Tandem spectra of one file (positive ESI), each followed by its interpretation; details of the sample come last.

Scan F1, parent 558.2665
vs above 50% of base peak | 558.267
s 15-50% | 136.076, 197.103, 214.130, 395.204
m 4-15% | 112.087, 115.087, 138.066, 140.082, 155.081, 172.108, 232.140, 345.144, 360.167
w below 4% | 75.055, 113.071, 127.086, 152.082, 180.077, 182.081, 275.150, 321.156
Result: Ion C26H36N7O7+, likely [M+H]+ of C26H35N7O7; structure open. Likely class: Polypeptides. (p = 1.00). RT = 59 s.
Possible structures for C26H35N7O7 [M+H]+ (probability): N=C(N)NCCCC(NC(=O)CN)C(=O)NC(Cc1ccc(O)cc1)C(=O)NC(Cc1ccc(O)cc1)C(=O)O (in silico) (0.13) | not listed (0.87)
Annotated peaks: 75.055: C2H7N2O+ | 112.087: C5H10N3+ | 113.071: C5H9N2O+ | 115.087: C5H11N2O+ | 127.086: C6H11N2O+ | 136.076: C8H10NO+ | 138.066: C6H8N3O+ | 140.082: C6H10N3O+ | 152.082: C7H10N3O+ | 155.081: C7H11N2O2+ | 172.108: C7H14N3O2+ | 180.077: C8H10N3O2+ | 182.081: C9H12NO3+ | 197.103: C8H13N4O2+ | 214.130: C8H16N5O2+ | 232.140: C8H18N5O3+ | 321.156: C15H21N4O4+ | 345.144: C18H21N2O5+ | 360.167: C17H22N5O4+ (C9H14N2O3 lost) | 558.267: precursor

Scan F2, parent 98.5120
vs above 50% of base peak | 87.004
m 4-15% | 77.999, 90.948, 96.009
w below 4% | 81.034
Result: No confident match or formula. RT = 64 s

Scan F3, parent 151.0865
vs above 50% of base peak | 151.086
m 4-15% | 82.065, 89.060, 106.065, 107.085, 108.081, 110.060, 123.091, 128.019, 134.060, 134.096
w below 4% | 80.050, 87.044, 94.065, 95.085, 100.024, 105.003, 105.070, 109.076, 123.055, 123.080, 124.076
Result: Composition C8H11N2O+; not identified further. (p = 0.93). RT = 70 s.
Annotated peaks: 80.050: C5H6N+ (C3H5NO lost) | 82.065: C5H8N+ (C3H3NO lost) | 94.065: C6H8N+ (C2H3NO lost) | 95.085: C7H11+ (CN2O lost) | 106.065: C7H8N+ (CH3NO lost) | 108.081: C7H10N+ (HNCO lost) | 109.076: C6H9N2+ (C2H2O lost) | 110.060: C6H8NO+ (C2H3N lost) | 123.055: C6H7N2O+ (C2H4 lost) | 123.091: C7H11N2+ (CO lost) | 124.076: C7H10NO+ (HCN lost) | 134.060: C8H8NO+ (NH3 lost) | 151.086: precursor

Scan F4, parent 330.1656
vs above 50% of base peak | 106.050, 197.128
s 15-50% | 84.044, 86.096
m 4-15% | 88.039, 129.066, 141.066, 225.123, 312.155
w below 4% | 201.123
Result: Composition C14H24N3O6+; not identified further. Likely class: Carboxylic acids and derivatives. (p = 1.00). RT = 71 s.
Possible structures (probability): Glu-Leu-Ser, CC(C)CC(NC(=O)C(N)CCC(=O)O)C(=O)NC(CO)C(=O)O as [M+H-H2O]+ (0.12) | CC(C)CC(NC(=O)C1CCC(=O)N1)C(=O)NC(CO)C(=O)O as [M+H]+ (in silico) (0.07) | Glu-Ile-Ser, CCC(C)C(NC(=O)C(N)CCC(=O)O)C(=O)NC(CO)C(=O)O as [M+H-H2O]+ (0.04) | not listed (0.77)
Annotated peaks: 84.044: C4H6NO+ | 86.096: C5H12N+ | 88.039: C3H6NO2+ | 106.050: C3H8NO3+ | 129.066: C5H9N2O2+ | 141.066: C6H9N2O2+ (C8H15NO4 lost) | 197.128: C10H17N2O2+ (C4H7NO4 lost) | 225.123: C11H17N2O3+ (C3H7NO3 lost) | 312.155: C14H22N3O5+ (H2O lost)

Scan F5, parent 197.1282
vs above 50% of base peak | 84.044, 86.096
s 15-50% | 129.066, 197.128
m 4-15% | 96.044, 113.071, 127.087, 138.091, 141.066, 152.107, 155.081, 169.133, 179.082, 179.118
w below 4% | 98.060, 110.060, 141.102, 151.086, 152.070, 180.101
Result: Level 3: related to the [M+H]+ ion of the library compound, C=CC=CC(=O)NCCCCCN, with +O -H2 (+13.9793 Da). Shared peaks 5, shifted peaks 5. Likely C10H16N2O2, observed as [M+H]+. Likely change: CH2 oxidized to a carbonyl. The scaffold is a hypothesis. May be an in-source fragment of F4. RT = 72 s.
Annotated peaks: 84.044: C4H6NO+ (C6H11NO lost) | 86.096: C5H12N+ (C5H5NO2 lost) | 96.044: C5H6NO+ (C5H11NO lost) | 98.060: C5H8NO+ (C5H9NO lost) | 110.060: C6H8NO+ (C4H9NO lost) | 113.071: C5H9N2O+ (C5H8O lost) | 127.087: C6H11N2O+ (C4H6O lost) | 138.091: C8H12NO+ (C2H5NO lost) | 141.066: C6H9N2O2+ (C4H8 lost) | 141.102: C7H13N2O+ (C3H4O lost) | 151.086: C8H11N2O+ (C2H6O lost) | 152.070: C8H10NO2+ (C2H7N lost) | 152.107: C9H14NO+ (CH3NO lost) | 155.081: C7H11N2O2+ (C3H6 lost) | 169.133: C9H17N2O+ (CO lost) | 179.118: C10H15N2O+ (H2O lost) | 180.101: C10H14NO2+ (NH3 lost) | 197.128: precursor

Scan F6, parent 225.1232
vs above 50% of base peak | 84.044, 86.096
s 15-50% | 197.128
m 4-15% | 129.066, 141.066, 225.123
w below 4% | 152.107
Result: Composition C11H17N2O3+; not identified further. Likely class: Carboxylic acids and derivatives. (p = 1.00). RT = 72 s.
Annotated peaks: 84.044: C4H6NO+ (C7H11NO2 lost) | 86.096: C5H12N+ (C6H5NO3 lost) | 129.066: C5H9N2O2+ (C6H8O lost) | 141.066: C6H9N2O2+ (C5H8O lost) | 197.128: C10H17N2O2+ (CO lost) | 225.123: precursor

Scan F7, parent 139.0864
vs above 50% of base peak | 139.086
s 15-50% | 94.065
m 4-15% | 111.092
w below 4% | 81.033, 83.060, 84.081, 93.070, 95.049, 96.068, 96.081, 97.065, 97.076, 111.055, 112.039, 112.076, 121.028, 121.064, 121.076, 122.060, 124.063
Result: Composition C7H11N2O+; not identified further. (p = 1.00). RT = 75 s.
Annotated peaks: 83.060: C4H7N2+ (C3H4O lost) | 94.065: C6H8N+ (CH3NO lost) | 95.049: C6H7O+ (CH4N2 lost) | 96.081: C6H10N+ (HNCO lost) | 97.065: C6H9O+ (CH2N2 lost) | 97.076: C5H9N2+ (C2H2O lost) | 111.055: C5H7N2O+ (C2H4 lost) | 111.092: C6H11N2+ (CO lost) | 112.076: C6H10NO+ (HCN lost) | 121.076: C7H9N2+ (H2O lost) | 122.060: C7H8NO+ (NH3 lost) | 124.063: C6H8N2O+• | 139.086: precursor

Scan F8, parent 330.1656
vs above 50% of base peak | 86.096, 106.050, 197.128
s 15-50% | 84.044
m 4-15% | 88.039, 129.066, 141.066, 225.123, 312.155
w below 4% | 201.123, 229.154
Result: Composition C14H24N3O6+; not identified further. Likely class: Carboxylic acids and derivatives. (p = 1.00). RT = 76 s.
Possible structures (probability): Glu-Leu-Ser, CC(C)CC(NC(=O)C(N)CCC(=O)O)C(=O)NC(CO)C(=O)O as [M+H-H2O]+ (0.12) | CC(C)CC(NC(=O)C1CCC(=O)N1)C(=O)NC(CO)C(=O)O as [M+H]+ (in silico) (0.07) | Glu-Ile-Ser, CCC(C)C(NC(=O)C(N)CCC(=O)O)C(=O)NC(CO)C(=O)O as [M+H-H2O]+ (0.04) | not listed (0.77)
Annotated peaks: 84.044: C4H6NO+ | 86.096: C5H12N+ | 88.039: C3H6NO2+ | 106.050: C3H8NO3+ | 129.066: C5H9N2O2+ | 141.066: C6H9N2O2+ (C8H15NO4 lost) | 197.128: C10H17N2O2+ (C4H7NO4 lost) | 225.123: C11H17N2O3+ (C3H7NO3 lost) | 312.155: C14H22N3O5+ (H2O lost)

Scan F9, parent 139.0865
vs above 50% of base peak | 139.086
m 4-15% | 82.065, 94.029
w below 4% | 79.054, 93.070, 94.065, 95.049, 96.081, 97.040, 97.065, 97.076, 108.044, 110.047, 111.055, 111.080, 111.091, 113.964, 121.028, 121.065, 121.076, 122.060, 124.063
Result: Composition C7H11N2O+; not identified further. (p = 1.00). RT = 89 s.
Possible structures for C7H10N2O [M+H]+ (probability): 2-methyl-5-prop-2-enyl-4H-pyrazol-3-one, C=CCC1=NN(C)C(=O)C1 (0.10) | 3,6-dimethyl-4-methylidene-1H-pyrimidin-2-one, C=C1C=C(C)NC(=O)N1C (0.04) | 1-methyl-4,5-dimethylidene-1,3-diazinan-2-one, C=C1CN(C)C(=O)NC1=C (0.04) | not listed (0.82)
Annotated peaks: 79.054: C6H7+ (CH4N2O lost) | 82.065: C5H8N+ (C2H3NO lost) | 94.029: C5H4NO+ (C2H7N lost) | 94.065: C6H8N+ (CH3NO lost) | 95.049: C6H7O+ (CH4N2 lost) | 96.081: C6H10N+ (HNCO lost) | 97.040: C4H5N2O+ (C3H6 lost) | 97.065: C6H9O+ (CH2N2 lost) | 97.076: C5H9N2+ (C2H2O lost) | 108.044: C6H6NO+ (CH5N lost) | 110.047: C5H6N2O+• | 111.055: C5H7N2O+ (C2H4 lost) | 111.091: C6H11N2+ (CO lost) | 121.076: C7H9N2+ (H2O lost) | 122.060: C7H8NO+ (NH3 lost) | 124.063: C6H8N2O+• | 139.086: precursor

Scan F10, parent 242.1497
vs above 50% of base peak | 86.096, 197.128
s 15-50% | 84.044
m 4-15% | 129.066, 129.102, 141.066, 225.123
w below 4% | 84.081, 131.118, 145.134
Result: Composition C11H20N3O3+; not identified further. Likely class: Carboxylic acids and derivatives. (p = 1.00). RT = 92 s.
Possible structures for C11H19N3O3 [M+H]+ (probability): CC(C)CC1NC(=O)C(CCC(N)=O)NC1=O (0.30) | CC(C)CC(NC(=O)C1CCC(=O)N1)C(N)=O (0.06) | CC(C)CC(N)C(=O)NC(=O)C1CCC(=O)N1 (in silico) (0.03) | not listed (0.61)
Annotated peaks: 84.044: C4H6NO+ (C7H14N2O2 lost) | 86.096: C5H12N+ (C6H8N2O3 lost) | 129.066: C5H9N2O2+ (C6H11NO lost) | 129.102: C6H13N2O+ (C5H7NO2 lost) | 141.066: C6H9N2O2+ (C5H11NO lost) | 197.128: C10H17N2O2+ (CH3NO lost) | 225.123: C11H17N2O3+ (NH3 lost)

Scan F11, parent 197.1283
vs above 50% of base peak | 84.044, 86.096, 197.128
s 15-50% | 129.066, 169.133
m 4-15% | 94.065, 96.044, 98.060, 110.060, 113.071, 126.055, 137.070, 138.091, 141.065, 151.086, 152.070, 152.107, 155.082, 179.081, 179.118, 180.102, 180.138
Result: Composition C10H17N2O2+; not identified further. Likely class: Carboxylic acids and derivatives. May be an in-source fragment. (p = 0.93). RT = 95 s.
Annotated peaks: 84.044: C4H6NO+ (C6H11NO lost) | 86.096: C5H12N+ (C5H5NO2 lost) | 94.065: C6H8N+ (C4H9NO2 lost) | 96.044: C5H6NO+ (C5H11NO lost) | 98.060: C5H8NO+ (C5H9NO lost) | 110.060: C6H8NO+ (C4H9NO lost) | 113.071: C5H9N2O+ (C5H8O lost) | 126.055: C6H8NO2+ (C4H9N lost) | 129.066: C5H9N2O2+ (C5H8 lost) | 137.070: C7H9N2O+ (C3H8O lost) | 138.091: C8H12NO+ (C2H5NO lost) | 141.065: C6H9N2O2+ (C4H8 lost) | 151.086: C8H11N2O+ (C2H6O lost) | 152.070: C8H10NO2+ (C2H7N lost) | 152.107: C9H14NO+ (CH3NO lost) | 155.082: C7H11N2O2+ (C3H6 lost) | 169.133: C9H17N2O+ (CO lost) | 179.118: C10H15N2O+ (H2O lost) | 180.102: C10H14NO2+ (NH3 lost) | 197.128: precursor

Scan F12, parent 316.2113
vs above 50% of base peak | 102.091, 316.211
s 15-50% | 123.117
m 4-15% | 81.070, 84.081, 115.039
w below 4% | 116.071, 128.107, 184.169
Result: Ion C16H30NO5+, likely [M+H]+ of C16H29NO5; structure open. (p = 0.91). RT = 95 s.
Possible structures for C16H29NO5 [M+H]+ (probability): COC(=O)CCC(=O)OCCN1C(C)(C)CC(O)CC1(C)C (0.11) | CC1(C)CC(OC(=O)CCCC(=O)O)CC(C)(C)N1CCO (in silico) (0.03) | COC(=O)CCC(=O)OC1CC(C)(C)N(CCO)C(C)(C)C1 (in silico) (0.03) | not listed (0.83)
Annotated peaks: 81.070: C6H9+ | 84.081: C5H10N+ | 102.091: C5H12NO+ | 115.039: C5H7O3+ | 123.117: C9H15+ (C7H15NO5 lost) | 316.211: precursor

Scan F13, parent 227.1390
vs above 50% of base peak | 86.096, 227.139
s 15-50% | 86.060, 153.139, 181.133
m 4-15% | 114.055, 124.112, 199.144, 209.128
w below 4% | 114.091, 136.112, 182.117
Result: Ion C11H19N2O3+, likely [M+H]+ of C11H18N2O3; structure open. Likely class: Carboxylic acids and derivatives. (p = 0.98). RT = 100 s.
Possible structures for C11H18N2O3 [M+H]+ (probability): CC(C)CC1NC(=O)C2C(O)CCN2C1=O (0.27) | cyclo(L-Leu-L-4-Hyp), CC(C)CC1NC(=O)C2CC(O)CN2C1=O (0.12) | cyclo(2-Hydroxy-Pro-Leu), CC(C)CC1NC(=O)C2(O)CCCN2C1=O (0.09) | CCC(C)C1NC(=O)C2C(O)CCN2C1=O (0.06) | CC(C)CC1N=C(O)C2CCC(O)N2C1=O (0.06) | not listed (0.40)
Annotated peaks: 86.060: C4H8NO+ (C7H11NO2 lost) | 86.096: C5H12N+ (C6H7NO3 lost) | 114.055: C5H8NO2+ (C6H11NO lost) | 124.112: C8H14N+ (C3H5NO3 lost) | 153.139: C9H17N2+ (C2H2O3 lost) | 181.133: C10H17N2O+ (CH2O2 lost) | 199.144: C10H19N2O2+ (CO lost) | 209.128: C11H17N2O2+ (H2O lost) | 227.139: precursor

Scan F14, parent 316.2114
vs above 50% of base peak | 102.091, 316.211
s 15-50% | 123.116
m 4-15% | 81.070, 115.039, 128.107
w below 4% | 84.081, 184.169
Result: Ion C16H30NO5+, likely [M+H]+ of C16H29NO5; structure open. Likely class: Fatty Acyls. (p = 0.91). RT = 101 s.
Possible structures for C16H29NO5 [M+H]+ (probability): COC(=O)CCC(=O)OCCN1C(C)(C)CC(O)CC1(C)C (0.11) | CC1(C)CC(OC(=O)CCCC(=O)O)CC(C)(C)N1CCO (in silico) (0.03) | COC(=O)CCC(=O)OC1CC(C)(C)N(CCO)C(C)(C)C1 (in silico) (0.03) | not listed (0.83)
Annotated peaks: 81.070: C6H9+ | 102.091: C5H12NO+ | 115.039: C5H7O3+ | 123.116: C9H15+ (C7H15NO5 lost) | 128.107: C7H14NO+ (C9H16O4 lost) | 316.211: precursor

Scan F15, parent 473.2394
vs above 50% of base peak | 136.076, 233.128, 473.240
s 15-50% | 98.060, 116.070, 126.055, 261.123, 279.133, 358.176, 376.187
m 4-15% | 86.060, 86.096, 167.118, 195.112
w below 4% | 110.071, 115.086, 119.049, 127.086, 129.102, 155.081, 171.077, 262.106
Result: Ion C24H33N4O6+, likely [M+H]+ of C24H32N4O6; structure open. Likely class: Polypeptides. (p = 0.99). RT = 104 s.
Possible structures for C24H32N4O6 [M+H]+ (probability): O=C(O)C1CCCN1C(=O)C(Cc1ccc(O)cc1)NC(=O)C1CCCN1C(=O)C1CCCN1 (in silico) (0.23) | not listed (0.77)
Annotated peaks: 86.060: C4H8NO+ | 86.096: C5H12N+ | 98.060: C5H8NO+ | 110.071: C5H8N3+ | 116.070: C5H10NO2+ | 126.055: C6H8NO2+ | 129.102: C6H13N2O+ | 136.076: C8H10NO+ | 167.118: C9H15N2O+ | 195.112: C10H15N2O2+ | 233.128: C13H17N2O2+ | 261.123: C14H17N2O3+ | 279.133: C14H19N2O4+ (C10H14N2O2 lost) | 358.176: C19H24N3O4+ (C5H9NO2 lost) | 376.187: C19H26N3O5+ (C5H7NO lost) | 473.240: precursor

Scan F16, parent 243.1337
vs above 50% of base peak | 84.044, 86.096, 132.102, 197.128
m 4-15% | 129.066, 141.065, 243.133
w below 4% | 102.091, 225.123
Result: Composition C11H19N2O4+; not identified further. Likely class: Carboxylic acids and derivatives. (p = 1.00). RT = 108 s.
Annotated peaks: 84.044: C4H6NO+ (C7H13NO3 lost) | 86.096: C5H12N+ (C6H7NO4 lost) | 129.066: C5H9N2O2+ (C6H10O2 lost) | 132.102: C6H14NO2+ (C5H5NO2 lost) | 141.065: C6H9N2O2+ (C5H10O2 lost) | 197.128: C10H17N2O2+ (CH2O2 lost) | 243.133: precursor

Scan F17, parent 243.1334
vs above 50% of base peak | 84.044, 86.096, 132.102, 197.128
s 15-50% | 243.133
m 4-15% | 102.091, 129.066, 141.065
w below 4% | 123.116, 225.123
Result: Composition C11H19N2O4+; not identified further. Likely class: Carboxylic acids and derivatives. (p = 1.00). RT = 114 s.
Annotated peaks: 84.044: C4H6NO+ (C7H13NO3 lost) | 86.096: C5H12N+ (C6H7NO4 lost) | 102.091: C5H12NO+ (C6H7NO3 lost) | 129.066: C5H9N2O2+ (C6H10O2 lost) | 132.102: C6H14NO2+ (C5H5NO2 lost) | 141.065: C6H9N2O2+ (C5H10O2 lost) | 197.128: C10H17N2O2+ (CH2O2 lost) | 243.133: precursor

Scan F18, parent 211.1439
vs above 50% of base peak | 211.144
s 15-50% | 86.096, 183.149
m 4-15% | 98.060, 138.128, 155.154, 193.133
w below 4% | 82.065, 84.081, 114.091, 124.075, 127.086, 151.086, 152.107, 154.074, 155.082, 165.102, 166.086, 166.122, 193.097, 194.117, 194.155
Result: Ion C11H19N2O2+, likely [M+H]+ of C11H18N2O2; structure open. (p = 0.76). RT = 117 s.
Annotated peaks: 82.065: C5H8N+ (C6H11NO2 lost) | 84.081: C5H10N+ (C6H9NO2 lost) | 86.096: C5H12N+ (C6H7NO2 lost) | 98.060: C5H8NO+ (C6H11NO lost) | 114.091: C6H12NO+ (C5H7NO lost) | 127.086: C6H11N2O+ (C5H8O lost) | 138.128: C9H16N+ (C2H3NO2 lost) | 151.086: C8H11N2O+ (C3H8O lost) | 152.107: C9H14NO+ (C2H5NO lost) | 155.082: C7H11N2O2+ (C4H8 lost) | 155.154: C9H19N2+ (C2O2 lost) | 165.102: C9H13N2O+ (C2H6O lost) | 166.086: C9H12NO2+ (C2H7N lost) | 166.122: C10H16NO+ (CH3NO lost) | 183.149: C10H19N2O+ (CO lost) | 193.133: C11H17N2O+ (H2O lost) | 194.117: C11H16NO2+ (NH3 lost) | 211.144: precursor

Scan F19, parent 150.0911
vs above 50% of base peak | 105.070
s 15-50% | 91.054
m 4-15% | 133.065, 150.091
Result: Composition C9H12NO+; not identified further. Likely class: Benzene and substituted derivatives. (p = 1.00). RT = 128 s.
Annotated peaks: 91.054: C7H7+ (C2H5NO lost) | 105.070: C8H9+ (CH3NO lost) | 133.065: C9H9O+ (NH3 lost) | 150.091: precursor

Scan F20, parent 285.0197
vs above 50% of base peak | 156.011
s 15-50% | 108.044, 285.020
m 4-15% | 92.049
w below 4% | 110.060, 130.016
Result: C10H9ClN4O2S, seen as [M+H]+. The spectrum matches Sulfachloropyridazine, n1nc(Cl)ccc1NS(=O)(=O)c1ccc(N)cc1 (MSI level 2). RT = 135 s.
Annotated peaks: 92.049: C6H6N+ (*c1ccc(N)cc1) | 108.044: C6H6NO+ (C4H4ClN3OS lost) | 110.060: C6H8NO+ (C4H2ClN3OS lost) | 130.016: C4H5ClN3+ (*Nc1ccc(Cl)nn1) | 156.011: C6H6NO2S+ (*S(=O)(=O)c1ccc(N)cc1) | 285.020: precursor

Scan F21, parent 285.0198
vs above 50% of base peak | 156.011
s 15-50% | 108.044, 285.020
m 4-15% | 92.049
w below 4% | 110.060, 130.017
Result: Level 2: Sulfachloropyridazine | C10H9ClN4O2S | [M+H]+ | Nc1ccc(S(=O)(=O)Nc2ccc(Cl)nn2)cc1. Compound class: Benzene and substituted derivatives. RT = 147 s.
Annotated peaks: 92.049: C6H6N+ (*c1ccc(N)cc1) | 108.044: C6H6NO+ (C4H4ClN3OS lost) | 110.060: C6H8NO+ (C4H2ClN3OS lost) | 130.017: C4H5ClN3+ (*Nc1ccc(Cl)nn1) | 156.011: C6H6NO2S+ (*S(=O)(=O)c1ccc(N)cc1) | 285.020: precursor

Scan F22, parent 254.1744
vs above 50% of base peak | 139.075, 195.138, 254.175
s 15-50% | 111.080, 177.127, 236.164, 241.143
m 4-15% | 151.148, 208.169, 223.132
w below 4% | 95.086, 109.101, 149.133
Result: Ion C14H24NO3+, likely [M+H]+ of C14H23NO3; structure open. (p = 0.97). RT = 176 s.
Annotated peaks: 111.080: C7H11O+ (C7H13NO2 lost) | 139.075: C8H11O2+ (C6H13NO lost) | 151.148: C11H19+ (C3H5NO3 lost) | 177.127: C12H17O+ (C2H7NO2 lost) | 195.138: C12H19O2+ (C2H5NO lost) | 208.169: C13H22NO+ (CH2O2 lost) | 223.132: C13H19O3+ (CH5N lost) | 236.164: C14H22NO2+ (H2O lost) | 254.175: precursor

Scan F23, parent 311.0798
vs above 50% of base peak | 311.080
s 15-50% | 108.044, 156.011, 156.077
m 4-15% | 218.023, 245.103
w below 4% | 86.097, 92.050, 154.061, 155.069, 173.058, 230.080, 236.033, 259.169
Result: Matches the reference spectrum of Sulfadimethoxine. Formula C12H14N4O4S, ion [M+H]+, structure COc1cc(NS(=O)(=O)c2ccc(N)cc2)nc(OC)n1. RT = 178 s.
Annotated peaks: 92.050: C6H6N+ (*c1ccc(N)cc1) | 108.044: C6H6NO+ | 154.061: C6H8N3O2+ (*Nc1cc(OC)nc(OC)n1) | 156.011: C6H6NO2S+ (*S(=O)(=O)c1ccc(N)cc1) | 156.077: C6H10N3O2+ (*Nc1cc(OC)nc(OC)n1) | 218.023: C6H8N3O4S+ (*S(=O)(=O)Nc1cc(OC)nc(OC)n1) | 245.103: C12H13N4O2+ (H2O2S lost) | 311.080: precursor

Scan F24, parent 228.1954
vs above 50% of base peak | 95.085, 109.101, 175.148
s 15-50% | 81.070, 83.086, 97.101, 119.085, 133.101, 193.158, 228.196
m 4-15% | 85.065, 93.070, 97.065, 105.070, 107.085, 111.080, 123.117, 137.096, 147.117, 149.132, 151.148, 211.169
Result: Composition C13H26NO2+; not identified further. Likely class: Fatty Acyls. (p = 1.00). RT = 227 s.
Annotated peaks: 81.070: C6H9+ (C7H17NO2 lost) | 83.086: C6H11+ (C7H15NO2 lost) | 85.065: C5H9O+ (C8H17NO lost) | 93.070: C7H9+ (C6H17NO2 lost) | 95.085: C7H11+ (C6H15NO2 lost) | 97.065: C6H9O+ (C7H17NO lost) | 97.101: C7H13+ (C6H13NO2 lost) | 105.070: C8H9+ (C5H17NO2 lost) | 107.085: C8H11+ (C5H15NO2 lost) | 109.101: C8H13+ (C5H13NO2 lost) | 111.080: C7H11O+ (C6H15NO lost) | 119.085: C9H11+ (C4H15NO2 lost) | 123.117: C9H15+ (C4H11NO2 lost) | 133.101: C10H13+ (C3H13NO2 lost) | 147.117: C11H15+ (C2H11NO2 lost) | 149.132: C11H17+ (C2H9NO2 lost) | 151.148: C11H19+ (C2H7NO2 lost) | 175.148: C13H19+ (2 H2O + NH3 lost) | 193.158: C13H21O+ (H2O + NH3 lost) | 211.169: C13H23O2+ (NH3 lost) | 228.196: precursor

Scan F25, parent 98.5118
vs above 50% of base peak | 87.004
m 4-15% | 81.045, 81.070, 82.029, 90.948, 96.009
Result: Not annotated. RT = 240 s

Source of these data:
Organism: Homo sapiens
Acquired on: Q Exactive
Material: tooth powder
Extract: methanol-water (1:1)
Clinical group: no disease reported
Method: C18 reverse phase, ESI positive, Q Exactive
Title: phase2 1000 teeth
Accession: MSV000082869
